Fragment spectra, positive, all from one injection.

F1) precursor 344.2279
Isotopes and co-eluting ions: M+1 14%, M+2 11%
{327.2012, 100} "C14H31O8+ (loss of NH3)"; {298.1390, 6}; {239.1488, 4} "C10H23O6+"; {221.1381, 4}; {213.0866, 5}; {213.0508, 13}; {201.1235, 14}; {195.0401, 19}; {185.0923, 11}; {177.1123, 17} "C8H17O4+"; {133.0860, 53} "C6H13O3+"; {132.1022, 8}; {116.0706, 46}; {89.0601, 74} "C4H9O2+"; {86.0969, 51}; {84.0811, 4}; {72.0809, 11}; {70.0652, 23}
ID: The ion is C14H34NO8+. Likely class: Organooxygen compounds. It comes off at 370 s. Collision energy 30.

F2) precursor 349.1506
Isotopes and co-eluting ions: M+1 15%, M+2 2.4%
{349.1462, 10}; {331.1403, 8} "C16H19N4O4+ (loss of H2O)"; {166.0612, 7} "C7H8N3O2+"; {114.0662, 100} "C4H8N3O+"
ID: Ion C16H21N4O5+; neutral C16H20N4O5, RDBE 9; structure open. It comes off at 371 s. Collision energy 30.

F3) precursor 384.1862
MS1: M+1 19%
{349.1515, 14}; {307.1023, 36} "C12H19O9+ (loss of C3H11NO)"; {289.0930, 16} "C12H17O8+ (loss of C3H13NO2)"; {281.1681, 14}; {271.0814, 14} "C12H15O7+"; {183.1130, 14}; {163.0601, 78} "C6H11O5+"; {145.0497, 62} "C6H9O4+"; {136.0757, 9}; {129.1025, 11}; {127.0390, 100} "C6H7O3+"; {120.0807, 22}; {116.0705, 12}; {110.0712, 20}; {109.0287, 10} "C6H5O2+"; {103.0391, 85} "C4H7O3+"; {99.0442, 11} "C5H7O2+"; {86.0967, 42}; {85.0288, 65} "C4H5O2+"; {84.0813, 34}; {72.0808, 33}; {70.0650, 42}
ID: The ion is C15H30NO10+. It comes off at 362 s. Collision energy 30.

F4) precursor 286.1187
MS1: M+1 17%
{286.1179, 72} "C15H16N3O3+ (precursor)"; {269.0918, 27} "C15H13N2O3+ (loss of NH3)"; {251.0809, 14} "C15H11N2O2+ (loss of H2O + NH3)"; {240.1354, 12}; {240.1127, 43} "C14H14N3O+ (loss of CH2O2)"; {223.0869, 5} "C14H11N2O+ (loss of CH5NO2)"; {213.1024, 5} "C13H13N2O+ (loss of C2H3NO2)"; {212.1172, 6}; {210.1234, 5}; {197.0713, 20} "C12H9N2O+ (loss of C3H7NO2)"; {195.1130, 7}; {187.1439, 5}; {183.1123, 12}; {171.1127, 9}; {143.1180, 29}; {129.1019, 8}; {116.0705, 100} "C5H10NO2+"; {86.0969, 29}; {84.0810, 8} "C5H10N+"; {72.0807, 10} "C4H10N+"; {70.0652, 27} "C4H8N+"
ID: Best ion formula, uncertain: C15H16N3O3+. It comes off at 361 s. Collision energy 30.

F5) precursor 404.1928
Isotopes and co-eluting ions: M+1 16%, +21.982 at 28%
{329.1610, 9} "C17H21N4O3+ (loss of C2H5NO2)"; {297.2003, 10}; {262.1182, 76} "C13H16N3O3+"; {258.1233, 8} "C14H16N3O2+"; {245.0919, 77} "C13H13N2O3+"; {204.1427, 8}; {203.1378, 8}; {187.0868, 15} "C11H11N2O+"; {177.0549, 9} "C10H9O3+"; {170.0600, 12} "C11H8NO+"; {159.0916, 100} "C10H11N2+"; {144.0812, 13} "C10H10N+"; {132.0808, 9} "C9H10N+"; {130.0650, 9} "C9H8N+"; {116.0712, 8} "C5H10NO2+"; {115.0866, 12} "C5H11N2O+"; {87.1001, 11}; {86.0968, 54} "C5H12N+"; {84.0813, 18} "C5H10N+"; {84.0447, 8} "C4H6NO+"; {72.0808, 22} "C4H10N+"; {70.0652, 27} "C4H8N+"
ID: Likely formula C19H25N5O5 ([M+H]+, ion C19H26N5O5+). Likely class: Polypeptides. It comes off at 368 s. Collision energy 30.
Possible structures for C19H25N5O5 [M+H]+ (probability): 14% CC(N)C(=O)NC(C)C(=O)NC(Cc1c[nH]c2ccccc12)C(=O)NCC(=O)O (in silico); 86% none of these

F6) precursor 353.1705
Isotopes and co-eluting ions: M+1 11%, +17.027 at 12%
{353.1701, 17} "C17H25N2O6+ (precursor)"; {207.0654, 100} "C11H11O4+"; {175.0392, 31} "C10H7O3+"; {147.0441, 6} "C9H7O2+"; {86.0969, 5} "C5H12N+"; {84.0812, 4} "C5H10N+"
ID: Likely formula C17H24N2O6 ([M+H]+, ion C17H25N2O6+). It comes off at 360 s. Collision energy 30.
Possible structures for C17H24N2O6 [M+H]+ (probability): 9% COc1cc(C=CC(=O)NCCCCC(N)C(=O)O)cc(OC)c1O (in silico); 5% COc1cc(C=CC(=O)NC(CCCCN)C(=O)O)cc(OC)c1O (in silico); 86% none of these

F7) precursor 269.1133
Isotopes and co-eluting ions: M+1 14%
{269.1135, 59} "C12H17N2O5+ (precursor)"; {225.1238, 8} "C11H17N2O3+ (loss of CO2)"; {223.1079, 27} "C11H15N2O3+ (loss of CH2O2)"; {208.1898, 6}; {205.0973, 100} "C11H13N2O2+ (loss of CH2O2 + H2O)"; {197.1288, 13} "C10H17N2O2+ (loss of C2O3)"; {179.1178, 7} "C10H15N2O+ (loss of C2H2O4)"; {178.0864, 75} "C10H12NO2+ (loss of C2H5NO3)"; {161.1075, 38} "C10H13N2+"; {134.0965, 50} "C9H12N+"; {86.0969, 8} "C5H12N+"; {84.0813, 11} "C5H10N+"
ID: Likely formula C12H16N2O5 ([M+H]+, ion C12H17N2O5+). It comes off at 357 s. Collision energy 30.
Possible structures for C12H16N2O5 [M+H]+ (probability): 18% NC(CCCCn1c(C=O)ccc1C(=O)O)C(=O)O (in silico); 82% none of these

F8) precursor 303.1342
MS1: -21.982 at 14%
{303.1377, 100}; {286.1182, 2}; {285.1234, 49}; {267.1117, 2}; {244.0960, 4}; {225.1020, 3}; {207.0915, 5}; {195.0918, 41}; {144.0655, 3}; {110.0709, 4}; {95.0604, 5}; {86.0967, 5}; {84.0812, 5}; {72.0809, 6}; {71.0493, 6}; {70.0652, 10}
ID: Unknown. It comes off at 362 s. Collision energy 30.

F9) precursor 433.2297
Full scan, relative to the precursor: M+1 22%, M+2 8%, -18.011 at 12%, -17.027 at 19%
{433.2275, 8} "C18H33N4O8+ (precursor)"; {415.2171, 7}; {328.1869, 24} "C15H26N3O5+"; {283.1656, 19} "C14H23N2O4+"; {253.1541, 9} "C13H21N2O3+"; {219.1340, 58} "C9H19N2O4+"; {215.1028, 46} "C9H15N2O4+"; {201.1237, 7} "C9H17N2O3+"; {187.1077, 61} "C8H15N2O3+"; {181.0491, 16} "C9H9O4+"; {136.0761, 4} "C8H10NO+"; {86.0968, 100} "C5H12N+"; {84.0813, 12} "C5H10N+"; {72.0808, 35} "C4H10N+"; {70.0652, 17} "C4H8N+"
ID: Likely formula C18H32N4O8 ([M+H]+, ion C18H33N4O8+). Likely class: Polypeptides. It comes off at 364 s. Collision energy 30.
Possible structures for C18H32N4O8 [M+H]+ (probability): 6% CCC(C)C(NC(=O)C(NC(=O)C(N)CC(=O)O)C(C)C)C(=O)NC(CO)C(=O)O (in silico); 4% CC(C)CC(NC(=O)C(NC(=O)C(N)CC(=O)O)C(C)C)C(=O)NC(CO)C(=O)O (in silico); 90% none of these

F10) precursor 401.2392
{355.1629, 21}; {288.2021, 8}; {225.1718, 8} "C11H21N4O+"; {215.1395, 61} "C10H19N2O3+"; {211.1926, 11} "C11H23N4+"; {201.1247, 11}; {185.1637, 9}; {147.1125, 12} "C6H15N2O2+"; {136.0753, 14} "C8H10NO+"; {132.1021, 8} "C6H14NO2+"; {130.0862, 13} "C6H12NO2+"; {129.1025, 31} "C6H13N2O+"; {120.0808, 10} "C8H10N+"; {116.0704, 24} "C5H10NO2+"; {110.0714, 16} "C5H8N3+"; {102.0555, 11} "C4H8NO2+"; {86.0968, 84} "C5H12N+"; {84.0813, 49} "C5H10N+"; {84.0450, 13} "C4H6NO+"; {72.0808, 100} "C4H10N+"; {70.0653, 89} "C4H8N+"; {70.0287, 10} "C3H4NO+"
ID: Likely formula C18H32N4O6 ([M+H]+, ion C18H33N4O6+). It comes off at 357 s. Collision energy 30.

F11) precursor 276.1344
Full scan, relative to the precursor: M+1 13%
{276.1343, 42} "C14H18N3O3+ (precursor)"; {230.1292, 8} "C13H16N3O+ (loss of CH2O2)"; {205.0974, 75} "C11H13N2O2+ (loss of C3H5NO)"; {188.0708, 100} "C11H10NO2+ (loss of C3H8N2O)"; {159.0919, 6} "C10H11N2+"; {146.0602, 10} "C9H8NO+"; {132.0807, 4} "C9H10N+"; {130.0654, 5} "C9H8N+"; {99.0554, 9} "C4H7N2O+"; {86.0969, 8} "C5H12N+"; {84.0811, 8} "C5H10N+"; {70.0651, 7} "C4H8N+"
ID: The ion is C14H18N3O3+. It comes off at 358 s. Collision energy 30.

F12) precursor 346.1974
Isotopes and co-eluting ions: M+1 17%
{346.2024, 12}; {247.1290, 43} "C10H19N2O5+ (loss of C5H9NO)"; {215.1028, 65} "C9H15N2O4+"; {212.0912, 8} "C10H14NO4+"; {201.1235, 12} "C9H17N2O3+"; {187.1082, 21} "C8H15N2O3+"; {169.0972, 11} "C8H13N2O2+"; {132.1020, 21} "C6H14NO2+"; {120.0805, 8} "C8H10N+"; {86.0969, 28} "C5H12N+"; {72.0808, 100} "C4H10N+"; {70.0653, 7} "C4H8N+"; {55.0546, 6} "C4H7+"
ID: Likely formula C15H27N3O6 ([M+H]+, ion C15H28N3O6+). It comes off at 372 s. Collision energy 30.
Possible structures for C15H27N3O6 [M+H]+ (probability): 9% Val-Asp-Ile, CCC(C)C(NC(=O)C(CC(=O)O)NC(=O)C(N)C(C)C)C(=O)O; 7% Val-Asp-Leu, CC(C)CC(NC(=O)C(CC(=O)O)NC(=O)C(N)C(C)C)C(=O)O; 84% none of these

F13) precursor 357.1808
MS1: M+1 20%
{357.1810, 100} "C20H25N2O4+ (precursor)"; {339.1671, 1}; {329.2317, 1}; {315.1708, 4} "C18H23N2O3+ (loss of C2H2O)"; {313.1932, 2}; {311.1748, 2} "C19H23N2O2+ (loss of CH2O2)"; {270.1481, 3}; {214.1549, 1}; {186.0915, 13} "C12H12NO+"; {169.1338, 1} "C9H17N2O+"; {130.0864, 7} "C6H12NO2+"; {129.1021, 1} "C6H13N2O+"; {128.1069, 2} "C7H14NO+"; {126.0912, 3} "C7H12NO+"; {116.0705, 2} "C5H10NO2+"; {86.0968, 8} "C5H12N+"; {85.0650, 1} "C5H9O+"; {84.0812, 13} "C5H10N+"; {72.0810, 2} "C4H10N+"; {70.0653, 5} "C4H8N+"; {69.0698, 1} "C5H9+"; {60.0445, 2} "C2H6NO+"
ID: Best ion formula, uncertain: C20H25N2O4+. It comes off at 359 s. Collision energy 30.
Possible structures for C20H24N2O4 [M+H]+ (probability): 11% Cc1coc2c(O)cc3c(c12)OC1(N2CCCCC2)C(=O)NCCCC31; 89% none of these

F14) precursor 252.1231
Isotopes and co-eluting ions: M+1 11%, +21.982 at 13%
{252.1218, 15} "C13H18NO4+ (precursor)"; {107.0491, 32} "C7H7O+"; {104.0707, 16} "C4H10NO2+"; {87.0445, 5} "C4H7O2+"; {86.0605, 100} "C4H8NO+"
ID: Likely formula C13H17NO4 ([M+H]+, ion C13H18NO4+). It comes off at 371 s. Collision energy 30.
Possible structures for C13H17NO4 [M+H]+ (probability): 21% O=C(O)CCCNC(=O)CCc1ccc(O)cc1 (in silico); 79% none of these

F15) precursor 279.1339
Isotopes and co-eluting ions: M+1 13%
{279.1341, 100} "C14H19N2O4+ (precursor)"; {251.1401, 18} "C13H19N2O3+ (loss of CO)"; {237.1241, 47} "C12H17N2O3+ (loss of C2H2O)"; {233.1286, 13} "C13H17N2O2+ (loss of CH2O2)"; {219.1129, 21} "C12H15N2O2+ (loss of C2H4O2)"; {192.1027, 19} "C11H14NO2+ (loss of C3H5NO2)"; {191.1176, 23} "C11H15N2O+ (loss of C3H4O3)"; {175.1233, 75} "C11H15N2+"; {149.0234, 11} "C8H5O3+"; {148.1121, 56} "C10H14N+"; {146.0964, 22} "C10H12N+"; {134.0964, 21} "C9H12N+"; {130.0861, 14} "C6H12NO2+"; {128.0705, 17} "C6H10NO2+"; {122.0602, 33} "C7H8NO+"; {120.0806, 26} "C8H10N+"; {94.0652, 12} "C6H8N+"; {86.0968, 21} "C5H12N+"; {84.0811, 40} "C5H10N+"; {82.0654, 24} "C5H8N+"; {72.0808, 28} "C4H10N+"; {70.0652, 12} "C4H8N+"
ID: Best ion formula, uncertain: C14H19N2O4+. It comes off at 359 s. Collision energy 30.

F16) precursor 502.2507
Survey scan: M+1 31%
{387.1870, 72} "C16H27N4O7+"; {369.1774, 22} "C16H25N4O6+"; {359.1930, 15} "C15H27N4O6+"; {341.1832, 5}; {286.1401, 12} "C12H20N3O5+"; {272.1607, 5} "C12H22N3O4+"; {258.1462, 8}; {217.1183, 41} "C9H17N2O4+"; {215.1389, 9} "C10H19N2O3+"; {187.1082, 15} "C8H15N2O3+"; {130.0497, 5} "C5H8NO3+"; {129.1023, 8} "C6H13N2O+"; {116.0704, 35} "C5H10NO2+"; {110.0713, 9} "C5H8N3+"; {102.0551, 8} "C4H8NO2+"; {86.0969, 100} "C5H12N+"; {84.0810, 16} "C5H10N+"; {84.0450, 5} "C4H6NO+"; {74.0599, 10} "C3H8NO+"; {72.0807, 18} "C4H10N+"; {71.0684, 5}; {70.0652, 46} "C4H8N+"
ID: Likely formula C21H35N5O9 ([M+H]+, ion C21H36N5O9+). Likely class: Polypeptides. It comes off at 367 s. Collision energy 30.

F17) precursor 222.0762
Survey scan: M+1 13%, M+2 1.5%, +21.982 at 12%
{147.0441, 100} "C9H7O2+ (loss of C2H5NO2)"
ID: The ion is C11H12NO4+. It comes off at 356 s. Collision energy 30.

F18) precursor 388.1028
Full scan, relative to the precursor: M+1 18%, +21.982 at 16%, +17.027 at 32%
{379.1997, 8}; {370.0938, 9}; {352.0815, 30} "C19H14NO6+ (loss of 2 H2O)"; {334.0706, 10} "C19H12NO5+ (loss of 3 H2O)"; {310.0686, 7}; {282.0768, 12} "C16H12NO4+"; {209.0813, 9} "C11H13O4+"; {209.0447, 15} "C10H9O5+"; {191.0343, 17} "C10H7O4+"; {165.0551, 19} "C9H9O3+"; {162.0550, 100} "C9H8NO2+"; {129.1026, 17}; {120.0806, 7} "C8H10N+"; {120.0660, 9} "C4H10NO3+"; {116.0705, 14} "C5H10NO2+"; {110.0714, 10}; {102.0551, 11} "C4H8NO2+"; {86.0970, 40}; {84.0813, 27} "C5H10N+"; {74.0600, 10} "C3H8NO+"; {72.0808, 36} "C4H10N+"; {70.0652, 44} "C4H8N+"
ID: Likely formula C19H17NO8 ([M+H]+, ion C19H18NO8+). It comes off at 369 s. Collision energy 30.

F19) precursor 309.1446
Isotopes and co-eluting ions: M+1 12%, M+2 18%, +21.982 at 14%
{309.1436, 100} "C15H21N2O5+ (precursor)"; {278.1052, 14}; {267.1334, 11} "C13H19N2O4+ (loss of C2H2O)"; {263.1403, 20}; {249.1237, 19} "C13H17N2O3+ (loss of C2H4O2)"; {221.1291, 23} "C12H17N2O2+ (loss of C3H4O3)"; {204.1031, 39}; {166.0858, 95} "C9H12NO2+"; {147.1123, 17} "C6H15N2O2+"; {144.0658, 52} "C6H10NO3+"; {138.0916, 24} "C8H12NO+"; {130.0499, 31} "C5H8NO3+"; {129.1030, 12} "C6H13N2O+"; {121.0649, 53} "C8H9O+"; {120.0808, 84} "C8H10N+"; {116.0708, 19} "C5H10NO2+"; {98.0602, 58} "C5H8NO+"; {86.0970, 61} "C5H12N+"; {84.0809, 43} "C5H10N+"; {84.0448, 18} "C4H6NO+"; {72.0807, 14} "C4H10N+"; {70.0652, 35} "C4H8N+"
ID: Likely formula C15H20N2O5 ([M+H]+, ion C15H21N2O5+). Likely class: Carboxylic acids and derivatives. It comes off at 357 s. Collision energy 30.
Possible structures for C15H20N2O5 [M+H]+ (probability): 17% CNC(CCC(=O)NC(Cc1ccccc1)C(=O)O)C(=O)O (in silico); 83% none of these

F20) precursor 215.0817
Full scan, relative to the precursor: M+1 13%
{215.0816, 100} "C12H11N2O2+ (precursor)"; {169.0761, 70} "C11H9N2+ (loss of CH2O2)"
ID: Likely formula C12H10N2O2 ([M+H]+, ion C12H11N2O2+). It comes off at 360 s. Collision energy 30.
Possible structures for C12H10N2O2 [M+H]+ (probability): 32% 4,9-dihydro-3H-pyrido[3,4-b]indole-3-carboxylic acid, O=C(O)C1Cc2c([nH]c3ccccc23)C=N1; 68% none of these

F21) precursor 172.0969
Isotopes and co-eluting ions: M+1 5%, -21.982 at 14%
{172.0967, 10} "C8H14NO3+ (precursor)"; {154.0863, 8} "C8H12NO2+ (loss of H2O)"; {148.9770, 9}; {130.9666, 11}; {130.0863, 100} "C6H12NO2+ (loss of C2H2O)"; {126.0913, 67} "C7H12NO+ (loss of CH2O2)"; {84.0812, 62} "C5H10N+ (loss of C3H4O3)"
ID: Likely formula C8H13NO3 ([M+H]+, ion C8H14NO3+). It comes off at 371 s. Collision energy 30.

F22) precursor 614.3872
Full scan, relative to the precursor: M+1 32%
{614.3896, 100} "C28H52N7O8+ (precursor)"; {554.2546, 4}; {400.2546, 11} "C18H34N5O5+"; {288.7470, 4}; {215.1394, 18} "C10H19N2O3+"; {197.1644, 4} "C11H21N2O+"; {171.1126, 5} "C8H15N2O2+"; {157.0975, 4} "C7H13N2O2+"; {129.1022, 18} "C6H13N2O+"; {116.0706, 7} "C5H10NO2+"; {115.0862, 4} "C5H11N2O+"; {110.0714, 8} "C5H8N3+"; {86.0968, 14} "C5H12N+"; {84.0812, 57} "C5H10N+"; {84.0447, 5} "C4H6NO+"; {72.0808, 9} "C4H10N+"; {70.0652, 38} "C4H8N+"
ID: Likely formula C28H51N7O8 ([M+H]+, ion C28H52N7O8+). Likely class: Polypeptides. It comes off at 370 s. Collision energy 30.

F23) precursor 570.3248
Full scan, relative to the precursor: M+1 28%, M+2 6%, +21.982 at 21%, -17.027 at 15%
{356.1925, 60} "C15H26N5O5+"; {328.1977, 30}; {257.1246, 17} "C10H17N4O4+"; {229.1301, 12} "C9H17N4O3+"; {215.1624, 7} "C8H19N6O+"; {215.1393, 100} "C10H19N2O3+"; {211.0301, 4}; {186.0875, 13} "C7H12N3O3+"; {183.1129, 13} "C9H15N2O2+"; {181.0491, 17} "C9H9O4+"; {157.0970, 6} "C7H13N2O2+"; {155.0818, 8} "C7H11N2O2+"; {136.0763, 5} "C8H10NO+"; {130.0868, 5} "C6H12NO2+"; {129.1024, 6} "C6H13N2O+"; {116.0702, 7} "C5H10NO2+"; {110.0712, 8} "C5H8N3+"; {86.0970, 9} "C5H12N+"; {84.0813, 11} "C5H10N+"; {84.0450, 4} "C4H6NO+"; {72.0807, 23} "C4H10N+"; {70.0652, 78} "C4H8N+"
ID: Likely formula C25H43N7O8 ([M+H]+, ion C25H44N7O8+). It comes off at 357 s. Collision energy 30.
Possible structures for C25H43N7O8 [M+H]+ (probability): 7% CC(N)C(=O)NCC(=O)NCC(=O)NC(C)C(=O)NC(C(=O)N1CCCC1C(=O)NC(C(=O)O)C(C)C)C(C)C (in silico); 3% CC(NC(=O)CN)C(=O)NCC(=O)NC(C)C(=O)NC(C(=O)N1CCCC1C(=O)NC(C(=O)O)C(C)C)C(C)C (in silico); 90% none of these

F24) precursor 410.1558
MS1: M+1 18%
{410.1566, 100} "C18H24N3O8+ (precursor)"; {392.1424, 23}; {364.1513, 32} "C17H22N3O6+ (loss of CH2O2)"; {346.1397, 16} "C17H20N3O5+ (loss of CH2O2 + H2O)"; {295.1291, 71} "C14H19N2O5+"; {245.0768, 37} "C9H13N2O6+"; {232.0965, 26} "C13H14NO3+"; {217.0827, 12} "C8H13N2O5+"; {186.0917, 56} "C12H12NO+"; {182.0452, 15} "C8H8NO4+"; {166.0863, 80} "C9H12NO2+"; {133.0608, 22} "C4H9N2O3+"; {130.0499, 70} "C5H8NO3+"; {120.0807, 80} "C8H10N+"; {110.0711, 12} "C5H8N3+"; {102.0551, 12} "C4H8NO2+"; {86.0970, 52} "C5H12N+"; {84.0812, 27} "C5H10N+"; {84.0448, 27} "C4H6NO+"; {72.0809, 15} "C4H10N+"; {70.0652, 25} "C4H8N+"; {70.0289, 27} "C3H4NO+"
ID: Likely formula C18H23N3O8 ([M+H]+, ion C18H24N3O8+). It comes off at 370 s. Collision energy 30.
Possible structures for C18H23N3O8 [M+H]+ (probability): 12% NC(CC(=O)O)C(=O)NC(CCC(=O)NC(Cc1ccccc1)C(=O)O)C(=O)O (in silico); 4% Asp-Glu-Phe, NC(CC(=O)O)C(=O)NC(CCC(=O)O)C(=O)NC(Cc1ccccc1)C(=O)O; 84% none of these

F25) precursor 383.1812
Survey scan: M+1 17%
{383.1812, 100} "C18H27N2O7+ (precursor)"; {320.1492, 19} "C17H22NO5+ (loss of CH5NO2)"; {219.0654, 4} "C12H11O4+"; {209.0810, 18} "C11H13O4+"; {191.0703, 13} "C11H11O3+"; {147.1129, 23} "C6H15N2O2+"; {130.0864, 25} "C6H12NO2+"; {84.0812, 84} "C5H10N+"
ID: Likely formula C18H26N2O7 ([M+H]+, ion C18H27N2O7+). It comes off at 365 s. Collision energy 30.

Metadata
Mass spectrometer: Thermo Q Exactive Orbitrap
Sample: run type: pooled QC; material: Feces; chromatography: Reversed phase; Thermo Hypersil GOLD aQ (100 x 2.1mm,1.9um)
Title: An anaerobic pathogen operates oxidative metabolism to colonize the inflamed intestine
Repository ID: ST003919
